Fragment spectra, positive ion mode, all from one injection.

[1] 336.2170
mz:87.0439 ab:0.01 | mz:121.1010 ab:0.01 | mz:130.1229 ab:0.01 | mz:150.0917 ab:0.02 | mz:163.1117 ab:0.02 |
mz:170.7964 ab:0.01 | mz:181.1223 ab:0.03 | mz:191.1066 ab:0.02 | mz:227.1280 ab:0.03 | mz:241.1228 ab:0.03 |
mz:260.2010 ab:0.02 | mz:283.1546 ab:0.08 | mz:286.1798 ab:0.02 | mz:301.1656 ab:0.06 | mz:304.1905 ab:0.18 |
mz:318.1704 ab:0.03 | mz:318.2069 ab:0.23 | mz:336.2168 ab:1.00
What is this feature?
Composition C19H30NO4+; not identified further. (p = 0.98). Eluted at 796 s.
Peaks: 336.2168 precursor; 318.2069 C19H28NO3+ (loss of H2O); 304.1905 C18H26NO3+ (loss of CH4O); 286.1798 C18H24NO2+ (loss of CH6O2); 260.2010 C17H26NO+ (loss of C2H4O3); 241.1228 C16H17O2+ (loss of C3H13NO2); 227.1280 C12H19O4+; 191.1066 C12H15O2+; 181.1223 C11H17O2+; 163.1117 C11H15O+; 150.0917 C9H12NO+; 130.1229 C7H16NO+; 87.0439 C4H7O2+
Candidates for C19H29NO4 [M+H]+, with the chance of each: COC1CCC2CC3N(C)CCC45C(OC1C24)C(=O)CC(C)C35O 0.18; COC1=CC2C3CC4CCC(OC)C(O)C4C2(CCN3C)CC1=O 0.08; CCCC(=O)C1=C(N2CCCCC2)CC(C)(C)C(C(=O)OC)C1=O 0.06; none of these 0.68

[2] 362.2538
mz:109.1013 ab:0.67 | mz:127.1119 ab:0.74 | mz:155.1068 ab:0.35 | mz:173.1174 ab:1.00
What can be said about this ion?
Best ion formula, uncertain: C18H36NO6+. (p = 0.57). Eluted at 798 s.
Peaks: 173.1174 C9H17O3+; 155.1068 C9H15O2+; 127.1119 C8H15O+; 109.1013 C8H13+

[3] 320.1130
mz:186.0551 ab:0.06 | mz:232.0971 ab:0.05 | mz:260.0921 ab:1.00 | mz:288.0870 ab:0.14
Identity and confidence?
Ion C16H18NO6+, likely [M+H]+ of C16H17NO6; structure open. (p = 0.90). Eluted at 802 s.
Peaks: 288.0870 C15H14NO5+ (loss of CH4O); 260.0921 C14H14NO4+ (loss of C2H4O2); 232.0971 C13H14NO3+ (loss of C3H4O3); 186.0551 C11H8NO2+

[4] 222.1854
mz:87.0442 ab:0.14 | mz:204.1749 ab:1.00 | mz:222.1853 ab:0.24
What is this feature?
Ion C14H24NO+, likely [M+H]+ of C14H23NO; structure open. (p = 0.97). Eluted at 808 s.
Peaks: 222.1853 precursor; 204.1749 C14H22N+ (loss of H2O)

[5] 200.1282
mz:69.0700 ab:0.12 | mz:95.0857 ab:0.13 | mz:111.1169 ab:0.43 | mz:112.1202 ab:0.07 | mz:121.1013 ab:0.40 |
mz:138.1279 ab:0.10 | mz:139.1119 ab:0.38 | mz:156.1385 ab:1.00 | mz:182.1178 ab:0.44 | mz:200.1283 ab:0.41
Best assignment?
Composition C10H18NO3+; not identified further. (p = 1.00). Eluted at 809 s.
Peaks: 200.1283 precursor; 182.1178 C10H16NO2+ (loss of H2O); 156.1385 C9H18NO+ (loss of CO2); 139.1119 C9H15O+ (loss of CH3NO2); 138.1279 C9H16N+ (loss of CH2O3); 111.1169 C8H15+ (loss of C2H3NO3); 95.0857 C7H11+; 69.0700 C5H9+

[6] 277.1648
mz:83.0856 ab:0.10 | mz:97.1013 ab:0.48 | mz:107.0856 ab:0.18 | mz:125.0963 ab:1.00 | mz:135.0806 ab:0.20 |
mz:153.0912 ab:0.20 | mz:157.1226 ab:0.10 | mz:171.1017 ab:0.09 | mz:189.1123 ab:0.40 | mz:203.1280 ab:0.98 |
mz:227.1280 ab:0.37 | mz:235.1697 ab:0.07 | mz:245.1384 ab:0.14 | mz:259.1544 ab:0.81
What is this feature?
Ion C13H25O6+, likely [M+H]+ of C13H24O6; structure open. (p = 0.98). Eluted at 810 s.
Peaks: 259.1544 C13H23O5+ (loss of H2O); 245.1384 C12H21O5+ (loss of CH4O); 227.1280 C12H19O4+ (loss of CH6O2); 203.1280 C10H19O4+ (loss of C3H6O2); 189.1123 C9H17O4+ (loss of C4H8O2); 171.1017 C9H15O3+; 157.1226 C9H17O2+; 135.0806 C9H11O+; 125.0963 C8H13O+; 107.0856 C8H11+; 97.1013 C7H13+; 83.0856 C6H11+
Candidates for C13H24O6 [M+H]+, with the chance of each: 9-O-(2,3-dihydroxypropyl) 1-O-methyl nonanedioate, COC(=O)CCCCCCCC(=O)OCC(O)CO (in silico) 0.14; none of these 0.86

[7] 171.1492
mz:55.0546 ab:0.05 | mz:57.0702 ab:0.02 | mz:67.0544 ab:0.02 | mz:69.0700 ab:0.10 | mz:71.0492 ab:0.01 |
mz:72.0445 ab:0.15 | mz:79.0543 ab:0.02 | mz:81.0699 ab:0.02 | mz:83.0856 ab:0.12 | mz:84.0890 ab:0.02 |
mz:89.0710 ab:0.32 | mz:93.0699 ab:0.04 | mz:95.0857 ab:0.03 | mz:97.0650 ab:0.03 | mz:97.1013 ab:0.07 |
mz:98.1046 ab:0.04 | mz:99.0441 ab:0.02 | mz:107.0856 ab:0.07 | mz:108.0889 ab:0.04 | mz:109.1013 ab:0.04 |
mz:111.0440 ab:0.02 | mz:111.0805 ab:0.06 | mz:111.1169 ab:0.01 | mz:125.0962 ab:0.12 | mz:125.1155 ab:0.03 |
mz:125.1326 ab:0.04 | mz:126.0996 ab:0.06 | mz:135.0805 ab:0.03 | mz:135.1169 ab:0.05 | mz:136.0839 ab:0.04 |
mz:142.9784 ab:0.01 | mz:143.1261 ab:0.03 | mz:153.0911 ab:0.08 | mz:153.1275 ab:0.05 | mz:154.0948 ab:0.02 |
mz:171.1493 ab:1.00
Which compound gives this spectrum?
Ion C9H19N2O+, likely [M+H]+ of C9H18N2O; structure open. (p = 0.90). Eluted at 810 s.
Peaks: 171.1493 precursor; 125.0962 C8H13O+ (loss of CH6N2); 111.1169 C8H15+ (loss of CH4N2O); 111.0805 C7H11O+ (loss of C2H8N2); 109.1013 C8H13+ (loss of CH6N2O); 107.0856 C8H11+ (loss of CH8N2O); 97.1013 C7H13+ (loss of C2H6N2O); 97.0650 C6H9O+ (loss of C3H10N2); 95.0857 C7H11+ (loss of C2H8N2O); 93.0699 C7H9+ (loss of C2H10N2O); 89.0710 C3H9N2O+ (loss of C6H10); 83.0856 C6H11+ (loss of C3H8N2O); 81.0699 C6H9+ (loss of C3H10N2O); 79.0543 C6H7+ (loss of C3H12N2O); 72.0445 C3H6NO+ (loss of C6H13N); 71.0492 C4H7O+; 69.0700 C5H9+; 67.0544 C5H7+; 57.0702 C4H9+; 55.0546 C4H7+

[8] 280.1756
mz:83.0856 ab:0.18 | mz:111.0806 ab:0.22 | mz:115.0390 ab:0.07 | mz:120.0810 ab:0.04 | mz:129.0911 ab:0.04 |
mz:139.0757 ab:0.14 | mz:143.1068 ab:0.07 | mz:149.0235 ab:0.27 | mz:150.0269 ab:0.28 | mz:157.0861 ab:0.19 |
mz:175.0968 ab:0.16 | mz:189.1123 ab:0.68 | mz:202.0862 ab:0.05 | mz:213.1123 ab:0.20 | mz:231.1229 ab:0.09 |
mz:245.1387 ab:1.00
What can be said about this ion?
Ion C12H26NO6+, likely [M+NH4]+ of C12H22O6; structure open. (p = 0.99). Eluted at 810 s.
Peaks: 245.1387 C12H21O5+ (loss of H2O + NH3); 231.1229 C11H19O5+ (loss of CH7NO); 213.1123 C11H17O4+ (loss of CH9NO2); 189.1123 C9H17O4+ (loss of C3H9NO2); 175.0968 C8H15O4+; 143.1068 C8H15O2+; 139.0757 C8H11O2+; 129.0911 C7H13O2+; 115.0390 C5H7O3+; 111.0806 C7H11O+; 83.0856 C6H11+

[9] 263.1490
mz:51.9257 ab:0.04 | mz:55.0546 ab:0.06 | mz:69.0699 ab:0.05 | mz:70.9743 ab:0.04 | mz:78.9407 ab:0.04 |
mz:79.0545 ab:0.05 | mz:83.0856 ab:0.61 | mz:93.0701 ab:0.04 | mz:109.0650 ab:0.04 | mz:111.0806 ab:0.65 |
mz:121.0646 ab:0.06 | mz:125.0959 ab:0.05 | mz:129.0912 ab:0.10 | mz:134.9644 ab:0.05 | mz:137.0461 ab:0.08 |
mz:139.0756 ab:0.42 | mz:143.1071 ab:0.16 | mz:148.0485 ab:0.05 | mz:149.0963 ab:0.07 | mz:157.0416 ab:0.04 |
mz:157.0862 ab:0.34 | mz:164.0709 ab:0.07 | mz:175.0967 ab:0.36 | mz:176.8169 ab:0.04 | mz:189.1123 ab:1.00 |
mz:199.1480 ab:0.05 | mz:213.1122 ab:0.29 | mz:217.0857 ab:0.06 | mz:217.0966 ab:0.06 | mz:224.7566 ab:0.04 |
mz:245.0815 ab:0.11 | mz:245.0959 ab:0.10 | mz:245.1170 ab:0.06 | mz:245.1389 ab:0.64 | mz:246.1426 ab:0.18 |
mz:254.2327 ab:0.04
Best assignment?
Ion C12H23O6+, likely [M+H]+ of C12H22O6; structure open. (p = 0.98). Eluted at 812 s.
Peaks: 245.1389 C12H21O5+ (loss of H2O); 213.1122 C11H17O4+ (loss of CH6O2); 189.1123 C9H17O4+ (loss of C3H6O2); 175.0967 C8H15O4+ (loss of C4H8O2); 157.0862 C8H13O3+; 149.0963 C10H13O+; 143.1071 C8H15O2+; 139.0756 C8H11O2+; 129.0912 C7H13O2+; 125.0959 C8H13O+; 121.0646 C8H9O+; 111.0806 C7H11O+; 109.0650 C7H9O+; 93.0701 C7H9+; 83.0856 C6H11+; 79.0545 C6H7+; 69.0699 C5H9+; 55.0546 C4H7+

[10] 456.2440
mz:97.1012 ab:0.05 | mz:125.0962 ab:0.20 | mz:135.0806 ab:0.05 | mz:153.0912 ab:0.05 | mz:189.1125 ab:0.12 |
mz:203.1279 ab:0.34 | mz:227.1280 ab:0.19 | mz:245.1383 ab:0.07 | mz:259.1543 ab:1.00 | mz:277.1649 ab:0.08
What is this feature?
Ion C19H38NO11+, likely [M+NH4]+ of C19H34O11; structure open. Class: Glycerolipids. (p = 1.00). Eluted at 812 s.
Peaks: 277.1649 C13H25O6+; 259.1543 C13H23O5+; 245.1383 C12H21O5+; 227.1280 C12H19O4+; 203.1279 C10H19O4+; 189.1125 C9H17O4+; 153.0912 C9H13O2+; 135.0806 C9H11O+; 125.0962 C8H13O+; 97.1012 C7H13+

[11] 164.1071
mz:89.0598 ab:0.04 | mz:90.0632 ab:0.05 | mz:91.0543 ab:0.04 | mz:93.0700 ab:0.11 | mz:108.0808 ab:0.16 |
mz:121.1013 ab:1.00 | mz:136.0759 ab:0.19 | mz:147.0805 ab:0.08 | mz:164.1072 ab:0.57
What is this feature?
Ion C10H14NO+, likely [M+H]+ of C10H13NO; structure open. (p = 0.96). Eluted at 813 s.
Peaks: 164.1072 precursor; 147.0805 C10H11O+ (loss of NH3); 136.0759 C8H10NO+ (loss of C2H4); 108.0808 C7H10N+ (loss of C3H4O); 93.0700 C7H9+ (loss of C3H5NO); 91.0543 C7H7+ (loss of C3H7NO)
Candidates for C10H13NO [M+H]+, with the chance of each: 2,4,6-trimethylbenzamide, Cc1cc(C)c(C(N)=O)c(C)c1 0.06; 2,3,6-trimethylbenzamide, Cc1ccc(C)c(C(N)=O)c1C 0.04; none of these 0.90

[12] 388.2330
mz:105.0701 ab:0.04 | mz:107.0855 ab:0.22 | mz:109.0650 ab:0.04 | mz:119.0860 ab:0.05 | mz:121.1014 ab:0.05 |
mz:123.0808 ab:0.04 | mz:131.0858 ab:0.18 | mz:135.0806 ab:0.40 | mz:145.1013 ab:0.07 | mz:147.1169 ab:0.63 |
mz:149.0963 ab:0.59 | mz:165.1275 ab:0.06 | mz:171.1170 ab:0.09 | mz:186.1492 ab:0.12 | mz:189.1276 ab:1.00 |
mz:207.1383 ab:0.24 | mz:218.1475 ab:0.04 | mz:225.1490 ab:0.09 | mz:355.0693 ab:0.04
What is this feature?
Ion C19H34NO7+, likely [M+NH4]+ of C19H30O7; structure open. (p = 0.97). Eluted at 814 s.
Peaks: 225.1490 C13H21O3+; 207.1383 C13H19O2+; 189.1276 C13H17O+; 186.1492 C10H20NO2+; 171.1170 C13H15+; 165.1275 C11H17O+; 149.0963 C10H13O+; 147.1169 C11H15+; 145.1013 C11H13+; 135.0806 C9H11O+; 131.0858 C10H11+; 123.0808 C8H11O+; 119.0860 C9H11+; 109.0650 C7H9O+; 107.0855 C8H11+; 105.0701 C8H9+

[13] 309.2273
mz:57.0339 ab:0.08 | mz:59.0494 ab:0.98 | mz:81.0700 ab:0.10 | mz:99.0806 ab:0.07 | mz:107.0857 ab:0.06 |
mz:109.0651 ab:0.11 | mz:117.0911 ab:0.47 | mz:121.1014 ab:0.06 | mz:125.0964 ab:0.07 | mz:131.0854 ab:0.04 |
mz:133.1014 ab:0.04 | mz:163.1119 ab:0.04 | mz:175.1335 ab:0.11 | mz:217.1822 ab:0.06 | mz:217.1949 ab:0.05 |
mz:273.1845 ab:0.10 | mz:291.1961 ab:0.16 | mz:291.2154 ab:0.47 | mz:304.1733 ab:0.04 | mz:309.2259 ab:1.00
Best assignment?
Ion C15H33O6+, likely [M+H]+ of C15H32O6; structure open. Class: Organooxygen compounds. (p = 0.99). Eluted at 816 s.
Peaks: 309.2259 precursor; 175.1335 C9H19O3+; 163.1119 C11H15O+; 133.1014 C10H13+; 131.0854 C10H11+; 125.0964 C8H13O+; 117.0911 C6H13O2+; 109.0651 C7H9O+; 107.0857 C8H11+; 99.0806 C6H11O+; 81.0700 C6H9+; 59.0494 C3H7O+; 57.0339 C3H5O+
Candidates for C15H32O6 [M+H]+, with the chance of each: PPG (5), CC(O)COC(C)COC(C)COC(C)COC(C)CO 0.21; OCCCOCCCOCCCOCCCOCCCO 0.04; CC(O)COC(C)COCC(C)OCC(C)OCC(C)O 0.03; none of these 0.72

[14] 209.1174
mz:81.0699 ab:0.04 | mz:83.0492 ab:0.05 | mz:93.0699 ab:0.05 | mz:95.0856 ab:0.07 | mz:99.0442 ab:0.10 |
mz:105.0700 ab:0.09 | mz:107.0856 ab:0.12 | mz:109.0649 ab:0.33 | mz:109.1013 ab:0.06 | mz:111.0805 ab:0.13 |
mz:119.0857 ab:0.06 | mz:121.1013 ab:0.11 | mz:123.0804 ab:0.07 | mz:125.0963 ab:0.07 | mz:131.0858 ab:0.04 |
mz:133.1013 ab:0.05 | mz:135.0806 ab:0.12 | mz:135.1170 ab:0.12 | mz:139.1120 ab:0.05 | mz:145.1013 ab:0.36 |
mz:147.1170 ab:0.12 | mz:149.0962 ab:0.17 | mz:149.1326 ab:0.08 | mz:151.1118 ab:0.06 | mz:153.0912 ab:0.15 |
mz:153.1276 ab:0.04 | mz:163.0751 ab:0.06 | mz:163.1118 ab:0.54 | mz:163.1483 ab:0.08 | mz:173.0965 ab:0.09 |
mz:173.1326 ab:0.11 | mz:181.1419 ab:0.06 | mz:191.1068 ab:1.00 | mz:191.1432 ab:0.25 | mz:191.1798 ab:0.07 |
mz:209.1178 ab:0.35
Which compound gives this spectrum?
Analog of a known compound (CC(C(=O)O)=C1CCC2(C)CCC(=O)C(C)C2C1=O); mass difference -56.0262, -C3H4O. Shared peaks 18, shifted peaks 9. So [M+H]+ of C12H16O3. The formula is firmer than the structure. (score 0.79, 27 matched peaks). Eluted at 819 s.
Peaks: 209.1178 precursor; 191.1068 C12H15O2+ (loss of H2O); 173.0965 C12H13O+ (loss of 2 H2O); 163.1118 C11H15O+ (loss of CH2O2); 149.0962 C10H13O+ (loss of C2H4O2); 147.1170 C11H15+ (loss of CH2O3); 145.1013 C11H13+ (loss of CH2O2 + H2O); 135.1170 C10H15+ (loss of C2H2O3); 135.0806 C9H11O+ (loss of C3H6O2); 133.1013 C10H13+ (loss of C2H4O3); 131.0858 C10H11+ (loss of C2H6O3); 123.0804 C8H11O+ (loss of C4H6O2); 119.0857 C9H11+ (loss of C3H6O3); 111.0805 C7H11O+ (loss of C5H6O2); 109.0649 C7H9O+; 107.0856 C8H11+; 105.0700 C8H9+; 95.0856 C7H11+; 93.0699 C7H9+; 83.0492 C5H7O+; 81.0699 C6H9+

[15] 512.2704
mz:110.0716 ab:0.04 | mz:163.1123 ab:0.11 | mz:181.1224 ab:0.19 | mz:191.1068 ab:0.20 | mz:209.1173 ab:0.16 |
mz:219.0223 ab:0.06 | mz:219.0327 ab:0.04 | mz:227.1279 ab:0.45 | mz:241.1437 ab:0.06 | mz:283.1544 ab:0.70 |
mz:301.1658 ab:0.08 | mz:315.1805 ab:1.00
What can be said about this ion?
Ion C22H42NO12+, likely [M+NH4]+ of C22H38O12; structure open. (p = 0.98). Eluted at 820 s.
Peaks: 315.1805 C16H27O6+; 301.1658 C15H25O6+; 241.1437 C13H21O4+; 227.1279 C12H19O4+; 209.1173 C12H17O3+; 191.1068 C12H15O2+; 181.1224 C11H17O2+; 163.1123 C11H15O+

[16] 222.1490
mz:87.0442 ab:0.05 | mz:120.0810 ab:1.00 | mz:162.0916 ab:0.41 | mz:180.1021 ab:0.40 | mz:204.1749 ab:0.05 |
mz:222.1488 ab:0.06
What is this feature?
Composition C13H20NO2+; not identified further. (p = 1.00). Eluted at 821 s.
Peaks: 222.1488 precursor; 180.1021 C10H14NO2+ (loss of C3H6); 162.0916 C10H12NO+ (loss of C3H8O); 120.0810 C8H10N+; 87.0442 C4H7O2+

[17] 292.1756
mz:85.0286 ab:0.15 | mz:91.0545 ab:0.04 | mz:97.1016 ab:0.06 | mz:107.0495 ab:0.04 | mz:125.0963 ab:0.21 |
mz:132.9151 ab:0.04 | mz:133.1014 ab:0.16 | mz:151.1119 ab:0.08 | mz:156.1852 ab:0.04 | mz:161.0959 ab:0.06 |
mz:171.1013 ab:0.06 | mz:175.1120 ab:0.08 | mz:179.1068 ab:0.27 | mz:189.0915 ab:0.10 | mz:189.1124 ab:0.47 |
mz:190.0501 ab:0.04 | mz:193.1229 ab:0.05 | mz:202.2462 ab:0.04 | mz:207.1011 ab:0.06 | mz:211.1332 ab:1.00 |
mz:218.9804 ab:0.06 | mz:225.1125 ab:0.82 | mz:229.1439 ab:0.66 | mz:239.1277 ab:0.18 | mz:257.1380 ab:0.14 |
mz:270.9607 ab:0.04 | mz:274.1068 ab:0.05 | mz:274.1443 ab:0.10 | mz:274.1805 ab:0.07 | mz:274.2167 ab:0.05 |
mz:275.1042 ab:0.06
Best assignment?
Ion C13H26NO6+, likely [M+NH4]+ of C13H22O6; structure open. (p = 0.99). Eluted at 827 s.
Peaks: 257.1380 C13H21O5+ (loss of H2O + NH3); 239.1277 C13H19O4+ (loss of 2 H2O + NH3); 229.1439 C12H21O4+ (loss of CH5NO2); 225.1125 C12H17O4+ (loss of CH9NO2); 211.1332 C12H19O3+ (loss of CH7NO3); 207.1011 C12H15O3+ (loss of CH11NO3); 193.1229 C12H17O2+ (loss of CH9NO4); 189.1124 C9H17O4+; 189.0915 C12H13O2+; 179.1068 C11H15O2+; 175.1120 C12H15O+; 171.1013 C9H15O3+; 161.0959 C11H13O+; 151.1119 C10H15O+; 133.1014 C10H13+; 125.0963 C8H13O+; 107.0495 C7H7O+; 97.1016 C7H13+; 91.0545 C7H7+; 85.0286 C4H5O2+

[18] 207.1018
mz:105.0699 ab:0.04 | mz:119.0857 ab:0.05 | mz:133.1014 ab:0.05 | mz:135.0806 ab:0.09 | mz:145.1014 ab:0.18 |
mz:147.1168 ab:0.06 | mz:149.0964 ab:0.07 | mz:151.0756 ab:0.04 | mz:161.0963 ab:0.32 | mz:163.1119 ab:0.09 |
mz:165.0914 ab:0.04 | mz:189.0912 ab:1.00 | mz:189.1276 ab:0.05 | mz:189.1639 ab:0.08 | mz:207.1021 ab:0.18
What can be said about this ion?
Ion C12H15O3+, likely [M+H]+ of C12H14O3; structure open. (p = 0.80). Eluted at 829 s.
Peaks: 207.1021 precursor; 189.0912 C12H13O2+ (loss of H2O); 165.0914 C10H13O2+ (loss of C2H2O); 163.1119 C11H15O+ (loss of CO2); 161.0963 C11H13O+ (loss of CH2O2); 151.0756 C9H11O2+ (loss of C3H4O); 149.0964 C10H13O+ (loss of C2H2O2); 145.1014 C11H13+ (loss of CH2O3); 135.0806 C9H11O+ (loss of C3H4O2); 133.1014 C10H13+ (loss of C2H2O3); 119.0857 C9H11+ (loss of C3H4O3); 105.0699 C8H9+

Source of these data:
Listed for the study as a whole: Synechococcus, environmental samples
Mass spectrometer: Q Exactive HF
Preparation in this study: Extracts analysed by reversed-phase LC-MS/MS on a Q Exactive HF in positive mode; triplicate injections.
Sample: method: positive mode LC-MS/MS, Q Exactive HF; material: algae extract
Data set: DOM Interlab-LCMS 2021 - Lab24
MassIVE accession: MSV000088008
